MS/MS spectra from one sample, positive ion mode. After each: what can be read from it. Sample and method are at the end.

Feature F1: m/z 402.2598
176.092 ... 100 <C7H14NO4+>;
86.097 ... 86 <C5H12N+>;
199.181 ... 37 <C11H23N2O+>;
144.066 ... 31 <C6H10NO3+>;
116.071 ... 21 <C5H10NO2+>;
289.176 ... 11 <C13H25N2O5+>;
84.045 ... 11 <C4H6NO+>;
227.175 ... 10 <C12H23N2O2+>;
158.081 ... 8 <C7H12NO3+>;
159.065 ... 6 <C7H11O4+>;
307.117 ... 5;
367.139 ... 5;
385.061 ... 4;
261.113 ... 3;
247.097 ... 3;
321.134 ... 3;
339.145 ... 3;
289.106 ... 3;
335.113 ... 3;
349.129 ... 3;
325.128 ... 3;
353.123 ... 3;
257.080 ... 2;
279.086 ... 2
Interpretation: Likely formula C19H35N3O6 ([M+H]+, ion C19H36N3O6+). Class: Polypeptides. Eluted at 5.1 min.

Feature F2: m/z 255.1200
255.120 ... 100 <C11H20NaO5+ precursor>;
195.102 ... 40 <C11H15O3+ loss of H5NaO2>;
163.075 ... 31 <C10H11O2+ loss of CH9NaO3>;
135.081 ... 28 <C9H11O+>;
181.086 ... 27 <C10H13O3+ loss of CH7NaO2>;
223.095 ... 27 <C10H16NaO4+ loss of CH4O>;
177.091 ... 24 <C11H13O2+ loss of H7NaO3>;
107.086 ... 21 <C8H11+>;
227.106 ... 18;
149.096 ... 14 <C10H13O+>;
121.065 ... 14 <C8H9O+>;
149.060 ... 14 <C9H9O2+>;
205.086 ... 13;
195.081 ... 13;
195.118 ... 13;
195.065 ... 13;
123.081 ... 12 <C8H11O+>;
209.096 ... 12;
167.071 ... 12 <C9H11O3+ loss of C2H9NaO2>;
99.045 ... 10 <C5H7O2+>;
93.070 ... 10 <C7H9+>;
109.065 ... 10 <C7H9O+>;
191.070 ... 10;
167.085 ... 10;
119.086 ... 9 <C9H11+>;
121.101 ... 9 <C9H13+>;
213.092 ... 9;
153.055 ... 9 <C8H9O3+>;
181.101 ... 9;
205.122 ... 9;
153.091 ... 8 <C9H13O2+>;
159.080 ... 8 <C11H11O+ loss of H9NaO4>;
113.060 ... 8 <C6H9O2+>;
95.086 ... 8 <C7H11+>;
227.143 ... 8;
111.044 ... 8 <C6H7O2+>
Interpretation: Ion formula C11H20NaO5+; adduct and structure open. This ion alone may not settle the call. Eluted at 6.1 min.

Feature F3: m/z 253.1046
253.104 ... 100 <C11H18NaO5+ precursor>;
95.050 ... 17 <C6H7O+>;
193.086 ... 12 <C11H13O3+ loss of H5NaO2>;
113.060 ... 9 <C6H9O2+>;
163.076 ... 7 <C10H11O2+ loss of CH7NaO3>;
121.065 ... 6 <C8H9O+>;
221.116 ... 6;
175.112 ... 5;
221.078 ... 5 <C10H14NaO4+ loss of CH4O>;
175.076 ... 5 <C11H11O2+ loss of H7NaO3>;
147.080 ... 4 <C10H11O+>;
123.081 ... 4 <C8H11O+>;
193.122 ... 4;
235.132 ... 4;
165.091 ... 4 <C10H13O2+ loss of CH5NaO3>;
161.096 ... 4 <C11H13O+ loss of H5NaO4>;
207.100 ... 4 <C10H16NaO3+ loss of CH2O2>;
161.060 ... 4 <C10H9O2+ loss of CH9NaO3>;
151.076 ... 4 <C9H11O2+>;
105.070 ... 4 <C8H9+>;
133.102 ... 4 <C10H13+>;
133.065 ... 4 <C9H9O+>;
135.081 ... 3 <C9H11O+>;
179.070 ... 3 <C10H11O3+ loss of CH7NaO2>;
107.086 ... 3 <C8H11+>;
119.086 ... 3 <C9H11+>;
203.106 ... 3;
137.060 ... 3 <C8H9O2+>;
177.091 ... 3 <C11H13O2+ loss of H5NaO3>;
147.117 ... 3;
109.065 ... 3 <C7H9O+>;
149.096 ... 3 <C10H13O+>;
179.106 ... 3 <C11H15O2+ loss of H3NaO3>;
121.101 ... 2 <C9H13+>;
93.070 ... 2 <C7H9+>;
195.102 ... 2 <C11H15O3+ loss of H3NaO2>
Interpretation: Likely formula C11H18O5 ([M+Na]+, ion C11H18NaO5+). Eluted at 6.1 min.

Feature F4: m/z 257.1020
193.050 ... 100 <C10H9O4+ loss of C2H8O2>;
225.075 ... 78 <C11H13O5+ loss of CH4O>;
165.055 ... 72 <C9H9O3+ loss of C3H8O3>;
121.065 ... 59 <C8H9O+>;
137.060 ... 40 <C8H9O2+>;
179.070 ... 37 <C10H11O3+ loss of C2H6O3>;
207.065 ... 36 <C11H11O4+ loss of CH6O2>;
165.091 ... 27 <C10H13O2+ loss of C2H4O4>;
197.097 ... 25;
149.060 ... 24 <C9H9O2+>;
197.081 ... 22 <C10H13O4+ loss of C2H4O2>;
151.075 ... 22 <C9H11O2+>;
147.081 ... 22 <C10H11O+>;
93.070 ... 20 <C7H9+>;
147.044 ... 19 <C9H7O2+>;
193.086 ... 18 <C11H13O3+ loss of CH2O2 + H2O>;
225.109 ... 17;
229.086 ... 17;
211.059 ... 16;
169.101 ... 16;
55.019 ... 16 <C3H3O+>;
119.086 ... 16 <C9H11+>;
243.086 ... 15 <C11H15O6+ loss of CH2>;
175.039 ... 15 <C10H7O3+ loss of C2H10O3>;
229.122 ... 14;
197.132 ... 14;
123.044 ... 13 <C7H7O2+>;
211.113 ... 12;
109.065 ... 12 <C7H9O+>;
183.065 ... 12 <C9H11O4+ loss of C3H6O2>;
183.116 ... 12;
183.081 ... 11;
111.044 ... 11 <C6H7O2+>;
197.060 ... 10;
179.107 ... 10 <C11H15O2+ loss of CH2O4>;
123.081 ... 10 <C8H11O+>
Interpretation: Likely formula C12H16O6 ([M+H]+, ion C12H17O6+). Eluted at 5.5 min.

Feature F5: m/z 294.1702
294.170 ... 100 <C16H24NO4+ precursor>;
80.050 ... 59 <C5H6N+>;
95.086 ... 57 <C7H11+>;
202.123 ... 34 <C13H16NO+ loss of C3H8O3>;
262.144 ... 33 <C15H20NO3+ loss of CH4O>;
234.149 ... 24 <C14H20NO2+ loss of C2H4O2>;
234.112 ... 23 <C13H16NO3+ loss of C3H8O>;
140.071 ... 20 <C7H10NO2+>;
262.108 ... 19;
205.123 ... 19 <C13H17O2+ loss of C3H7NO2>;
145.101 ... 17 <C11H13+>;
119.086 ... 15 <C9H11+>;
166.086 ... 14 <C9H12NO2+>;
276.124 ... 14;
94.066 ... 13 <C6H8N+>;
173.096 ... 13 <C12H13O+>;
177.091 ... 12 <C11H13O2+>;
262.072 ... 12;
206.117 ... 11;
230.117 ... 11;
248.129 ... 11 <C14H18NO3+ loss of C2H6O>;
188.106 ... 11;
234.074 ... 11;
174.127 ... 11 <C12H16N+>;
191.107 ... 11 <C12H15O2+>;
220.097 ... 10 <C12H14NO3+ loss of C4H10O>;
146.096 ... 10 <C10H12N+>;
174.090 ... 9;
216.102 ... 8 <C13H14NO2+ loss of C3H10O2>;
233.116 ... 8;
155.107 ... 8 <C9H15O2+>;
111.044 ... 8 <C6H7O2+>;
157.101 ... 7 <C12H13+>;
123.081 ... 7 <C8H11O+>;
202.050 ... 7;
276.160 ... 7 <C16H22NO3+ loss of H2O>
Interpretation: Ion formula C16H24NO4+; adduct and structure open. Eluted at 5.6 min.

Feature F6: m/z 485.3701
485.371 ... 100 <C25H49N4O5+ precursor>;
114.092 ... 20 <C6H12NO+>;
242.175 ... 19 <C13H24NO3+>;
372.286 ... 17 <C19H38N3O4+>;
259.202 ... 12 <C13H27N2O3+>;
227.175 ... 10 <C12H23N2O2+>;
355.259 ... 8;
209.165 ... 8 <C12H21N2O+>;
70.066 ... 6 <C4H8N+>;
96.081 ... 6 <C6H10N+>;
146.118 ... 6 <C7H16NO2+>;
53.930 ... 6;
467.357 ... 5;
453.145 ... 5;
468.344 ... 4 <C25H46N3O5+ loss of NH3>;
322.249 ... 4 <C18H32N3O2+>;
83.050 ... 3 <C5H7O+>;
86.097 ... 3 <C5H12N+>;
435.134 ... 3;
340.261 ... 3 <C18H34N3O3+>;
129.091 ... 3 <C7H13O2+>;
354.276 ... 3 <C19H36N3O3+>;
318.243 ... 3;
69.071 ... 3 <C5H9+>;
389.129 ... 3;
407.140 ... 3;
109.065 ... 3 <C7H9O+>;
125.060 ... 3 <C7H9O2+>;
241.122 ... 2 <C14H15N3O+•>;
241.191 ... 2 <C13H25N2O2+>;
127.039 ... 2 <C6H7O3+>;
163.076 ... 2 <C10H11O2+>;
69.034 ... 2 <C4H5O+>;
417.117 ... 2;
269.116 ... 2;
95.050 ... 2 <C6H7O+>
Interpretation: Likely formula C25H48N4O5 ([M+H]+, ion C25H49N4O5+). Class: Carboxylic acids and derivatives. Eluted at 4.8 min.
Candidates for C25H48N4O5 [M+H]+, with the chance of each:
  COC(=O)CCCCCNC(=O)CCCCCNC(=O)CCCCCNC(=O)CCCCCN (in silico): 0.13
  other: 0.87

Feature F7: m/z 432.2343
241.118 ... 100 <C11H17N2O4+>;
269.113 ... 63 <C12H17N2O5+>;
116.071 ... 55 <C5H10NO2+>;
259.129 ... 54 <C11H19N2O5+>;
98.060 ... 44 <C5H8NO+>;
84.045 ... 38 <C4H6NO+>;
146.118 ... 33 <C7H16NO2+>;
195.077 ... 32 <C9H11N2O3+>;
86.097 ... 29 <C5H12N+>;
287.123 ... 21;
227.103 ... 18 <C10H15N2O4+>;
271.165 ... 17 <C13H23N2O4+>;
167.082 ... 15 <C8H11N2O2+>;
414.226 ... 14;
182.082 ... 11 <C9H12NO3+>;
214.108 ... 10 <C10H16NO4+>;
255.098 ... 8 <C11H15N2O5+>;
211.144 ... 6;
150.055 ... 5 <C8H8NO2+>;
197.129 ... 4 <C10H17N2O2+>;
209.093 ... 4 <C10H13N2O3+>;
382.197 ... 3;
210.076 ... 3;
144.065 ... 3;
337.127 ... 3;
257.151 ... 3;
305.103 ... 2;
259.101 ... 2;
365.123 ... 2;
122.060 ... 2;
358.130 ... 2
Interpretation: Likely formula C19H33N3O8 ([M+H]+, ion C19H34N3O8+). Class: Polypeptides. Eluted at 5.3 min.

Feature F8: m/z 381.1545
381.153 ... 100 <C19H25O8+ precursor>;
303.123 ... 32 <C17H19O5+ loss of C2H6O3>;
349.134 ... 31;
243.102 ... 30 <C15H15O3+>;
363.145 ... 26 <C19H23O7+ loss of H2O>;
215.106 ... 26 <C14H15O2+>;
257.117 ... 25 <C16H17O3+>;
229.086 ... 23 <C14H13O3+>;
285.112 ... 23 <C17H17O4+ loss of C2H8O4>;
275.127 ... 22;
201.091 ... 22 <C13H13O2+>;
321.137 ... 20;
261.111 ... 19;
289.109 ... 19 <C16H17O5+ loss of C3H8O3>;
271.096 ... 18 <C16H15O4+>;
331.119 ... 18 <C18H19O6+ loss of CH6O2>;
173.096 ... 18 <C12H13O+>;
229.122 ... 17;
275.090 ... 17;
317.139 ... 16 <C18H21O5+ loss of CH2O2 + H2O>;
217.086 ... 16 <C13H13O3+>;
159.081 ... 16 <C11H11O+>;
185.096 ... 15 <C13H13O+>;
335.150 ... 15 <C18H23O6+ loss of CH2O2>;
213.091 ... 15 <C14H13O2+>;
187.074 ... 15;
187.112 ... 15 <C13H15O+>;
231.102 ... 15 <C14H15O3+>;
189.091 ... 15 <C12H13O2+>;
247.094 ... 15;
345.133 ... 14;
95.050 ... 14 <C6H7O+>;
171.117 ... 14 <C13H15+>;
233.117 ... 13;
321.094 ... 13;
215.069 ... 13
Interpretation: Likely formula C19H24O8 ([M+H]+, ion C19H25O8+). Eluted at 5.6 min.

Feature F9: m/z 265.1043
265.105 ... 100 <C12H18NaO5+ precursor>;
205.085 ... 23 <C10H14NaO3+ loss of C2H4O2>;
177.091 ... 18 <C11H13O2+ loss of CH5NaO3>;
159.081 ... 16 <C11H11O+>;
187.076 ... 12 <C12H11O2+ loss of H7NaO3>;
191.070 ... 12 <C11H11O3+ loss of CH7NaO2>;
233.078 ... 11;
219.101 ... 11;
163.075 ... 11 <C10H11O2+>;
207.099 ... 10 <C10H16NaO3+ loss of C2H2O2>;
247.130 ... 9;
161.096 ... 9 <C11H13O+>;
205.121 ... 9;
145.102 ... 9 <C11H13+>;
191.106 ... 9 <C12H15O2+ loss of H3NaO3>;
131.086 ... 9 <C10H11+>;
105.070 ... 8 <C8H9+>;
145.065 ... 8 <C10H9O+>;
187.112 ... 8;
173.096 ... 7 <C12H13O+ loss of H5NaO4>;
135.081 ... 7 <C9H11O+>;
149.096 ... 7 <C10H13O+>;
205.049 ... 7;
119.086 ... 7 <C9H11+>;
219.137 ... 7;
159.117 ... 7;
133.101 ... 7 <C10H13+>;
173.060 ... 7 <C11H9O2+ loss of CH9NaO3>;
163.112 ... 6 <C11H15O+>;
95.050 ... 6 <C6H7O+>;
107.086 ... 6 <C8H11+>;
121.065 ... 6 <C8H9O+>;
247.097 ... 6;
147.081 ... 5 <C10H11O+>;
109.065 ... 5 <C7H9O+>;
177.055 ... 5 <C10H9O3+ loss of C2H9NaO2>
Interpretation: Ion formula C12H18NaO5+; adduct and structure open. This ion alone may not settle the call. Eluted at 5.2 min.

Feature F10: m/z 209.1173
209.117 ... 100 <C12H17O3+ precursor>;
149.096 ... 79 <C10H13O+ loss of C2H4O2>;
163.112 ... 41 <C11H15O+ loss of CH2O2>;
191.107 ... 39 <C12H15O2+ loss of H2O>;
149.060 ... 35 <C9H9O2+ loss of C3H8O>;
145.101 ... 32 <C11H13+ loss of CH2O2 + H2O>;
121.065 ... 27 <C8H9O+ loss of C4H8O2>;
93.070 ... 24 <C7H9+>;
135.080 ... 22;
121.101 ... 22 <C9H13+ loss of C3H4O3>;
107.086 ... 20 <C8H11+>;
109.065 ... 18 <C7H9O+>;
131.086 ... 15 <C10H11+ loss of C2H6O3>;
181.086 ... 14;
105.070 ... 13 <C8H9+>;
125.060 ... 13 <C7H9O2+ loss of C5H8O>;
119.086 ... 12 <C9H11+ loss of C3H6O3>;
135.117 ... 11 <C10H15+ loss of C2H2O3>;
163.075 ... 11;
177.054 ... 11;
173.096 ... 11 <C12H13O+ loss of 2 H2O>;
177.090 ... 10;
91.055 ... 9 <C7H7+>;
79.055 ... 9 <C6H7+>;
97.065 ... 9 <C6H9O+>;
107.049 ... 9 <C7H7O+>;
83.050 ... 9 <C5H7O+>;
81.070 ... 9 <C6H9+>;
181.101 ... 9;
167.070 ... 9 <C9H11O3+ loss of C3H6>;
117.070 ... 8 <C9H9+ loss of C3H8O3>;
99.044 ... 7;
95.050 ... 7 <C6H7O+>;
135.044 ... 7 <C8H7O2+ loss of C4H10O>;
167.106 ... 7 <C10H15O2+ loss of C2H2O>;
123.081 ... 7 <C8H11O+ loss of C4H6O2>
Interpretation: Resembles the [M+H]+ spectrum of 12-hydroxyjasmonic acid (O=C(O)CC1CCC(=O)C1CC=CCCO, m/z 227.1278); the precursor differs by -H2O. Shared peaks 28, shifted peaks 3. Ion formula C12H17O3+. The formula is firmer than the structure. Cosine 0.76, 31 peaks. Eluted at 5.3 min.

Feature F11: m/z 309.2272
59.050 ... 100 <C3H7O+>;
117.091 ... 21 <C6H13O2+>;
57.034 ... 8 <C3H5O+>;
231.100 ... 6;
189.091 ... 6;
203.107 ... 6;
249.110 ... 5;
217.085 ... 4;
133.101 ... 4 <C10H13+>;
175.076 ... 4;
277.112 ... 4;
291.126 ... 3;
161.096 ... 3;
203.071 ... 3;
175.133 ... 3;
147.080 ... 3;
175.112 ... 3;
235.095 ... 3;
143.085 ... 3;
249.073 ... 3;
263.126 ... 2;
145.101 ... 2;
151.112 ... 2;
157.102 ... 2;
245.116 ... 2;
177.090 ... 2;
217.121 ... 2;
231.065 ... 2;
135.117 ... 2;
159.081 ... 2;
189.055 ... 2;
107.086 ... 2;
277.078 ... 2;
221.118 ... 2;
109.065 ... 2;
131.086 ... 2
Interpretation: Likely formula C15H32O6 ([M+H]+, ion C15H33O6+). Class: Organooxygen compounds. Eluted at 5.5 min.
Candidates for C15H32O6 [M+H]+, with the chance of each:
  PPG (5), CC(O)COC(C)COC(C)COC(C)COC(C)CO: 0.28
  CC(O)COCC(C)OC(C)COCC(C)OC(C)CO: 0.08
  CC(O)COC(C)COCC(C)OCC(C)OCC(C)O: 0.04
  OCCCOCCCOCCCOCCCOCCCO: 0.03
  other: 0.57

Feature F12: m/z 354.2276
354.228 ... 100 <C19H32NO5+ precursor>;
336.217 ... 46 <C19H30NO4+ loss of H2O>;
304.191 ... 41 <C18H26NO3+ loss of CH6O2>;
294.170 ... 12 <C16H24NO4+ loss of C3H8O>;
318.206 ... 11;
278.175 ... 8 <C16H24NO3+ loss of C3H8O2>;
322.129 ... 7;
286.180 ... 6;
88.040 ... 6 <C3H6NO2+>;
276.195 ... 5;
234.149 ... 5 <C14H20NO2+>;
262.144 ... 5;
95.086 ... 5 <C7H11+>;
262.108 ... 4;
294.135 ... 4;
336.145 ... 3;
276.125 ... 3;
202.122 ... 3;
304.120 ... 3;
80.050 ... 3 <C5H6N+>;
246.148 ... 3;
234.113 ... 3;
203.108 ... 2;
244.097 ... 2;
140.071 ... 2 <C7H10NO2+>;
322.093 ... 2;
205.123 ... 2 <C13H17O2+>;
175.112 ... 2 <C12H15O+>;
290.105 ... 2;
248.128 ... 2;
280.119 ... 2;
294.100 ... 2;
119.086 ... 2;
59.050 ... 2;
319.154 ... 2;
322.165 ... 2
Interpretation: Ion formula C19H32NO5+; adduct and structure open. Eluted at 5.6 min.

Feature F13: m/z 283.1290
173.071 ... 100 <C10H9N2O+>;
251.104 ... 67 <C12H15N2O4+ loss of CH4O>;
233.094 ... 47 <C12H13N2O3+ loss of CH6O2>;
265.120 ... 44 <C13H17N2O4+ loss of H2O>;
201.066 ... 19 <C11H9N2O2+ loss of C2H10O3>;
163.075 ... 16 <C10H11O2+>;
177.091 ... 14 <C11H13O2+>;
205.083 ... 14 <C7H13N2O5+ loss of C6H6>;
219.077 ... 13 <C11H11N2O3+ loss of C2H8O2>;
135.081 ... 11 <C9H11O+>;
191.085 ... 11;
209.080 ... 10;
84.081 ... 10 <C5H10N+>;
223.096 ... 10 <C12H15O4+ loss of CH4N2O>;
223.112 ... 10;
145.076 ... 9 <C9H9N2+>;
159.080 ... 8 <C11H11O+>;
163.112 ... 8 <C11H15O+>;
149.060 ... 8 <C9H9O2+>;
255.102 ... 8;
121.065 ... 8 <C8H9O+>;
181.086 ... 7 <C10H13O3+>;
191.069 ... 7;
195.100 ... 6;
149.096 ... 6 <C10H13O+>;
223.149 ... 6;
151.076 ... 6 <C9H11O2+>;
105.070 ... 6 <C8H9+>;
107.086 ... 6 <C8H11+>;
95.050 ... 6 <C6H7O+>;
191.106 ... 6 <C12H15O2+ loss of CH4N2O3>;
109.065 ... 6 <C7H9O+>;
93.070 ... 6 <C7H9+>;
147.080 ... 6 <C10H11O+>;
237.112 ... 6;
119.086 ... 6 <C9H11+>
Interpretation: Likely formula C13H18N2O5 ([M+H]+, ion C13H19N2O5+). Eluted at 5.1 min.

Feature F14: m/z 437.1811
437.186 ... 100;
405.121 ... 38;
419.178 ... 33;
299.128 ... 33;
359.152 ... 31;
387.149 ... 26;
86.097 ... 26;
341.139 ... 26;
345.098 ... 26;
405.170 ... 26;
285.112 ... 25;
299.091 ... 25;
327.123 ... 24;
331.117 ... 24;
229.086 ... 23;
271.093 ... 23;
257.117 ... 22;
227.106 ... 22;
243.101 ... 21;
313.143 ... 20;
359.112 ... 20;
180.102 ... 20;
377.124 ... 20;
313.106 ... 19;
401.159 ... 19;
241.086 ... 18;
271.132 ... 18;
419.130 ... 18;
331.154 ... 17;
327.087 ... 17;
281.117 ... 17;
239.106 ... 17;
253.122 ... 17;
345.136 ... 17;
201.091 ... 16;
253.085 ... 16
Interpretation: Unassigned. Eluted at 6.0 min.

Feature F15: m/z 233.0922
233.093 ... 100 <C12H13N2O3+ precursor>;
147.055 ... 37 <C8H7N2O+ loss of C4H6O2>;
87.045 ... 16 <C4H7O2+>;
173.096 ... 7;
161.071 ... 5 <C9H9N2O+ loss of C3H4O2>;
145.101 ... 4 <C11H13+ loss of CN2O3>;
173.060 ... 4 <C11H9O2+ loss of CH4N2O>;
159.081 ... 4 <C11H11O+ loss of CH2N2O2>;
201.066 ... 3 <C11H9N2O2+ loss of CH4O>;
145.065 ... 3 <C10H9O+ loss of C2H4N2O2>;
159.117 ... 3;
131.086 ... 3 <C10H11+>;
187.112 ... 3;
205.084 ... 2;
201.092 ... 2;
215.082 ... 2 <C12H11N2O2+ loss of H2O>;
187.075 ... 2;
105.070 ... 2 <C8H9+>;
215.108 ... 2;
205.121 ... 2;
191.070 ... 2;
191.107 ... 2;
173.132 ... 2;
161.096 ... 2 <C11H13O+ loss of CN2O2>;
117.070 ... 2 <C9H9+>;
177.091 ... 1;
119.086 ... 1;
163.075 ... 1;
133.101 ... 1;
147.079 ... 1;
175.076 ... 1;
59.050 ... 1;
129.070 ... 1;
55.019 ... 1;
149.096 ... 1;
135.081 ... 1
Interpretation: Likely formula C12H12N2O3 ([M+H]+, ion C12H13N2O3+). Eluted at 5.4 min.
Candidates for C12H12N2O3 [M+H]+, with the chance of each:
  methyl 3-(4-oxoquinazolin-3-yl)propanoate, COC(=O)CCn1cnc2ccccc2c1=O: 0.23
  other: 0.77

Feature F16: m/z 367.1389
367.138 ... 100 <C18H23O8+ precursor>;
289.108 ... 33 <C16H17O5+ loss of C2H6O3>;
229.086 ... 28 <C14H13O3+>;
335.121 ... 27;
349.129 ... 27 <C18H21O7+ loss of H2O>;
261.113 ... 22 <C15H17O4+>;
215.106 ... 22;
307.120 ... 21;
243.101 ... 19 <C15H15O3+>;
271.097 ... 19 <C16H15O4+ loss of C2H8O4>;
247.094 ... 18;
275.089 ... 18;
318.134 ... 17;
335.163 ... 17;
201.091 ... 16;
317.103 ... 16 <C17H17O6+ loss of CH6O2>;
219.100 ... 15;
173.096 ... 15 <C12H13O+>;
215.070 ... 15 <C13H11O3+>;
187.075 ... 15 <C12H11O2+>;
257.080 ... 15;
185.096 ... 15 <C13H13O+>;
257.118 ... 14 <C16H17O3+>;
321.132 ... 14;
229.122 ... 14;
205.085 ... 13;
203.106 ... 13 <C13H15O2+>;
159.081 ... 13 <C11H11O+>;
189.092 ... 13 <C12H13O2+>;
157.101 ... 12 <C12H13+>;
349.169 ... 12;
231.101 ... 12 <C14H15O3+>;
177.091 ... 12 <C11H13O2+>;
275.129 ... 12 <C16H19O4+ loss of C2H4O4>;
147.080 ... 12 <C10H11O+>;
293.103 ... 11 <C15H17O6+ loss of C3H6O2>
Interpretation: Likely formula C18H22O8 ([M+H]+, ion C18H23O8+). Eluted at 5.3 min.

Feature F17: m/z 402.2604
86.097 ... 100 <C5H12N+>;
229.155 ... 58 <C11H21N2O3+>;
257.150 ... 38 <C12H21N2O4+>;
116.071 ... 34 <C5H10NO2+>;
146.118 ... 30 <C7H16NO2+>;
271.165 ... 20 <C13H23N2O4+>;
402.262 ... 16 <C19H36N3O6+ precursor>;
197.129 ... 15 <C10H17N2O2+>;
211.144 ... 8 <C11H19N2O2+>;
367.136 ... 8;
307.118 ... 8;
102.055 ... 8 <C4H8NO2+>;
289.176 ... 8;
184.133 ... 7 <C10H18NO2+>;
353.121 ... 6;
84.045 ... 6 <C4H6NO+>;
335.112 ... 5;
339.142 ... 5;
259.202 ... 5 <C13H27N2O3+>;
325.126 ... 5;
261.112 ... 4;
275.091 ... 4;
289.107 ... 4;
98.061 ... 4;
205.086 ... 4;
384.149 ... 4;
247.096 ... 4;
279.122 ... 4;
233.116 ... 4;
342.136 ... 3;
321.133 ... 3;
349.129 ... 3;
181.086 ... 3;
229.087 ... 3;
107.086 ... 3;
293.101 ... 3
Interpretation: Likely formula C19H35N3O6 ([M+H]+, ion C19H36N3O6+). Class: Polypeptides. Eluted at 5.7 min.

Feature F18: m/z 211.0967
151.075 ... 100 <C9H11O2+ loss of C2H4O2>;
165.091 ... 77 <C10H13O2+ loss of CH2O2>;
193.086 ... 68 <C11H13O3+ loss of H2O>;
211.096 ... 56 <C11H15O4+ precursor>;
169.086 ... 47;
147.081 ... 30 <C10H11O+ loss of CH2O2 + H2O>;
123.081 ... 26 <C8H11O+ loss of C3H4O3>;
179.070 ... 17;
133.065 ... 13 <C9H9O+ loss of C2H6O3>;
109.065 ... 13 <C7H9O+>;
137.096 ... 12 <C9H13O+ loss of C2H2O3>;
79.055 ... 12 <C6H7+>;
175.076 ... 12 <C11H11O2+ loss of 2 H2O>;
119.086 ... 11 <C9H11+ loss of C2H4O4>;
95.050 ... 11 <C6H7O+>;
105.070 ... 11;
111.044 ... 10;
151.040 ... 9;
55.019 ... 8;
183.102 ... 7;
137.060 ... 7 <C8H9O2+ loss of C3H6O2>;
83.050 ... 6;
123.044 ... 6 <C7H7O2+ loss of C4H8O2>;
91.055 ... 6 <C7H7+>;
107.049 ... 6 <C7H7O+>;
129.070 ... 5;
95.086 ... 5 <C7H11+>;
107.086 ... 5 <C8H11+>;
183.081 ... 4;
183.117 ... 4;
151.111 ... 4;
155.085 ... 4;
99.044 ... 3;
81.070 ... 3 <C6H9+>;
193.121 ... 3;
93.070 ... 3 <C7H9+>
Interpretation: Level 3: related to the [M+H]+ ion of Hydroxyphenyllactic acid, O=C(O)C(O)Cc1ccc(O)cc1, with +C2H4 (+28.0313 Da). (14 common, 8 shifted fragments) So [M+H]+ of C11H14O4. Treat the relationship as a lead only. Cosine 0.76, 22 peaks. Eluted at 5.2 min.

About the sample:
Source given for the study: environmental samples
Preparation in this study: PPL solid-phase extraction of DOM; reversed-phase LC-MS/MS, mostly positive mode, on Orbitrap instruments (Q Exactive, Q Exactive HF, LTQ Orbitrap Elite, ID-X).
Sample metadata: extract: PPL solid-phase extraction; material: algae extract 45% in marine DOM; method: laboratory 7
Study: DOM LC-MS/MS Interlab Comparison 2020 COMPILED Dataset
